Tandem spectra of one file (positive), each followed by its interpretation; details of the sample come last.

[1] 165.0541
55.018 999 C3H3O+
165.055 823 precursor
100.024 639
123.044 348 C7H7O2+ loss of C2H2O
118.035 197
123.955 185
101.025 160
82.014 121
115.087 119
137.060 101 C8H9O2+ loss of CO
149.012 63
119.036 54
141.051 34
141.966 32
83.014 29
131.002 27
111.044 20
147.117 19
137.096 18
82.928 16
132.049 16
136.052 15
Annotation?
Composition C9H9O3+; not identified further. Another ion of the same compound would help confirm this. tR 4.4 min.

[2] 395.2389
395.240 999 precursor
279.193 364 C15H28NaO3+
377.230 65 C20H34NaO5+ loss of H2O
139.036 24 C5H8NaO3+
359.219 10
261.184 10
309.095 8
223.095 8
163.822 7
95.086 7
332.205 7
65.935 6
What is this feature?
Ion C20H36NaO6+, likely [M+Na]+ of C20H36O6; structure open. tR 4.0 min.

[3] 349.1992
303.195 999 C19H27O3+ loss of CH2O2
257.190 610 C18H25O+ loss of C2H4O4
285.184 562 C19H25O2+ loss of CH2O2 + H2O
349.199 266 precursor
331.156 95
331.191 65 C20H27O4+ loss of H2O
239.179 64 C18H23+
303.164 60
121.101 54 C9H13+
207.101 40 C12H15O3+
167.107 37
81.070 35
95.085 34
93.070 32
193.104 31
192.790 31
125.913 27
Annotation?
Ion C20H29O5+, likely [M+H]+ of C20H28O5; structure open. tR 4.5 min.
Candidates for C20H28O5 [M+H]+, with the chance of each: Gibberellin A53, C=C1CC23CC1(O)CCC2C1(C)CCCC(C)(C(=O)O)C1C3C(=O)O, p=14%; C=C1C(=O)OC23CCC4C(C)(C(=O)O)CCCC4(C)C2CCC1(O)C3, p=9%; something else, p=77%

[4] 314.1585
126.091 999 C7H12NO+
236.128 224 C13H18NO3+ loss of C2H6O3
83.085 198 C6H11+
278.138 105 C15H20NO4+ loss of 2 H2O
55.055 84 C4H7+
250.144 78 C14H20NO3+ loss of CH2O2 + H2O
196.133 70 C11H18NO2+
296.149 59 C15H22NO5+ loss of H2O
314.162 46 precursor
186.112 23
224.128 22
208.134 22
101.023 19
194.118 13
254.139 13
217.049 12
Identity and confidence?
Composition C15H24NO6+; not identified further. tR 4.0 min.

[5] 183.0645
123.044 999 C7H7O2+ loss of C2H4O2
165.055 940 C9H9O3+ loss of H2O
55.018 836 C3H3O+
113.964 60
137.060 40 C8H9O2+ loss of CH2O2
183.065 37 precursor
118.967 33
141.959 25
159.969 21
141.921 21
131.974 17
141.983 14
72.937 12
123.080 11
Which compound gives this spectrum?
Ion C9H11O4+, likely [M+H]+ of C9H10O4; structure open. tR 4.4 min.

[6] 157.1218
69.070 999 C5H9+ loss of C4H8O2
115.087 561
111.117 314 C8H15+ loss of CH2O2
139.112 162 C9H15O+ loss of H2O
55.055 84 C4H7+
116.090 77
121.101 51 C9H13+ loss of 2 H2O
97.065 48 C6H9O+ loss of C3H8O
81.070 43 C6H9+ loss of C3H8O2
115.964 33
83.085 29
97.101 27
56.965 21
95.086 21
58.065 20
93.070 20
125.002 19
157.122 18 precursor
97.991 15
106.992 14
87.092 14
57.070 11
Which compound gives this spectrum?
Ion C9H17O2+, likely [M+H]+ of C9H16O2; structure open. tR 4.3 min.
Candidates for C9H16O2 [M+H]+, with the chance of each: Delta-nonalactone, CCCCC1CCCC(=O)O1, p=5%; 5-butan-2-yl-3-methyloxolan-2-one, CCC(C)C1CC(C)C(=O)O1, p=4%; 3-methyl-6-propyloxan-2-one, CCCC1CCC(C)C(=O)O1, p=4%; 7-ethyl-3-methyloxepan-2-one, CCC1CCCC(C)C(=O)O1, p=4%; something else, p=83%

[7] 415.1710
245.042 999 C11H10NaO5+
415.171 304 precursor
194.127 123
193.120 73 C10H18NaO2+
107.049 55 C7H7O+
154.086 48
244.034 47
214.024 25
291.168 20
166.086 17
125.057 17
272.131 15
198.955 13
348.259 13
133.064 13
126.091 13
259.846 12
121.926 12
60.068 11
120.162 11
What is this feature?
Ion C21H28NaO7+, likely [M+Na]+ of C21H28O7; structure open. tR 4.2 min.
Candidates for C21H28O7 [M+Na]+, with the chance of each: COc1cc2ccc(=O)oc2c(OC)c1OCC=C(C)CCC(O)C(C)(C)O (in silico), p=12%; CC(=CCOc1c(CCC(=O)O)c(O)cc2occc12)CCC(O)C(C)(C)O, p=9%; Altissimacoumarin C, COc1cc2ccc(=O)oc2c(OC)c1OCC(O)C(C)(O)CCC=C(C)C, p=8%; something else, p=71%

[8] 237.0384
191.034 999 C10H7O4+ loss of CH2O2
219.029 542 C11H7O5+ loss of H2O
237.039 178 precursor
131.001 37
149.012 26
112.991 19
173.077 10
What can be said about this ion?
Ion C11H9O6+, likely [M+H]+ of C11H8O6; structure open. tR 4.1 min.

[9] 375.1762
375.176 999 precursor
193.120 217 C10H18NaO2+
310.104 101
205.047 96 C9H10NaO4+
194.128 32
204.041 27 C11H8O4+•
218.080 26
346.232 20
What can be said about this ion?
Ion C19H28NaO6+, likely [M+Na]+ of C19H28O6; structure open. tR 4.6 min.
Candidates for C19H28O6 [M+Na]+, with the chance of each: COC(=O)c1ccc(OCC=C(C)CCC(O)C(C)(C)O)c(OC)c1 (in silico), p=14%; something else, p=86%

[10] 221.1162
149.060 999 C9H9O2+ loss of C4H8O
221.117 593 precursor
178.057 462
161.060 225 C10H9O2+ loss of C3H8O
171.080 121 C12H11O+ loss of CH6O2
169.052 120
203.106 112 C13H15O2+ loss of H2O
139.924 66
157.052 64
137.060 54 C8H9O2+ loss of C5H8O
187.062 45
119.049 42 C8H7O+
157.934 39
107.960 38
161.096 33
203.143 31
179.070 30
55.018 29
175.148 28
143.086 28
179.981 27
161.133 27
What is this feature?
Composition C13H17O3+; not identified further. tR 4.3 min.

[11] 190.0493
190.050 999 precursor
162.055 690 C9H8NO2+ loss of CO
105.963 234
149.953 69
149.023 64 C8H5O3+ loss of C2H3N
149.012 63
167.963 46
148.076 45
131.002 22
115.087 19
167.977 17
112.028 10
149.079 9
144.044 8
167.022 7
166.986 7
172.028 7
167.057 7
Annotation?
Ion C10H8NO3+, likely [M+H]+ of C10H7NO3; structure open. tR 4.1 min.
Candidates for C10H7NO3 [M+H]+, with the chance of each: Kynurenic acid, O=C(O)c1cc(=O)c2ccccc2[nH]1, p=30%; 8-hydroxy-2-quinolinecarboxylic acid, O=C(O)c1ccc2cccc(O)c2n1, p=7%; something else, p=63%

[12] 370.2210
153.127 999 C10H17O+
135.117 304 C10H15+
165.055 201 C9H9O3+
71.049 102 C4H7O+
123.044 99 C7H7O2+
183.065 97 C9H11O4+
93.070 86 C7H9+
81.070 84 C6H9+
107.085 73 C8H11+
177.054 33
95.086 26
109.101 18
Best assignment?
Composition C19H32NO6+; not identified further. tR 4.4 min.

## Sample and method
Sample origin: Pan troglodytes
Acquired on: Q Exactive
Study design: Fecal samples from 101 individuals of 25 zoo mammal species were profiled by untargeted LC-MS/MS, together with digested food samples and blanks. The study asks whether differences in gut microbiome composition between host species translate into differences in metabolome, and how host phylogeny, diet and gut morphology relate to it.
Sample metadata: method: LC-MS/MS, Q Exactive, DDA; material: feces; extract: 50% methanol
Data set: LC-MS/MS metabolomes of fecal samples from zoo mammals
Keywords: Feces
Repository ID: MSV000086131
